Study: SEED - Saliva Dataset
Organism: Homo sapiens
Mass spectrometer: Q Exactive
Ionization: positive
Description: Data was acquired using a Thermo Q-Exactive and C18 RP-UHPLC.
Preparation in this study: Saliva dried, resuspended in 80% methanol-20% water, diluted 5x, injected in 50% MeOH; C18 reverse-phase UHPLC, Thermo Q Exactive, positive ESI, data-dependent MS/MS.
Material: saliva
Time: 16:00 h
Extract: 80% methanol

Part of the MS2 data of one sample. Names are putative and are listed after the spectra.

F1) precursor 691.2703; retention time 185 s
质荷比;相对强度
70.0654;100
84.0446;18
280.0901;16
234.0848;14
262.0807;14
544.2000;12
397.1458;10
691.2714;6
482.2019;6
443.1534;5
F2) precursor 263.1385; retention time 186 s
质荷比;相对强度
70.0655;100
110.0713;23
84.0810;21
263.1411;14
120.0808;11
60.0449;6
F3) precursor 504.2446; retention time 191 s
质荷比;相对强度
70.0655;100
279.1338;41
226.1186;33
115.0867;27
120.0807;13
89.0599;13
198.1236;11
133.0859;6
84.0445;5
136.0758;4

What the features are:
F1 (691.2703): C32H40N6NaO10+; most likely C32H40N6O10 as [M+Na]+. No structure assigned. Class: Polypeptides. Another ion of the same compound would help confirm this.
Assigned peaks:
  70.0654 = C4H8N+
  84.0446 = C4H6NO+
  234.0848 = C9H13N3NaO3+
  262.0807 = C10H13N3NaO4+
  544.2000 = C23H31N5NaO9+
  691.2714 = precursor
F2 (263.1385): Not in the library, but it fragments like H-Leu-Phe-OH (CC(C)CC(N)C(=O)NC(Cc1ccccc1)C(=O)O) offset by -16.0313 = -CH4. So [M+H]+ of C14H18N2O3. The formula is firmer than the structure.
Assigned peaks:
  60.0449 = C2H6NO+
  70.0655 = C4H8N+
  84.0810 = C5H10N+
  120.0808 = C8H10N+
  263.1411 = precursor
F3 (504.2446): C24H34N5O7+; most likely C24H33N5O7 as [M+H]+. No structure assigned. Class: Polypeptides.
Ranked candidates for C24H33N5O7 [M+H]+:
  NC(=O)CCC(NC(=O)C1CCCN1)C(=O)N1CCCC1C(=O)NC(Cc1ccc(O)cc1)C(=O)O (in silico) 24%
  not listed 76%
Assigned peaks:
  70.0655 = C4H8N+
  84.0445 = C4H6NO+
  115.0867 = C5H11N2O+
  120.0807 = C8H10N+
  136.0758 = C8H10NO+
  198.1236 = C9H16N3O2+
  226.1186 = C10H16N3O3+
  279.1338 = C14H19N2O4+
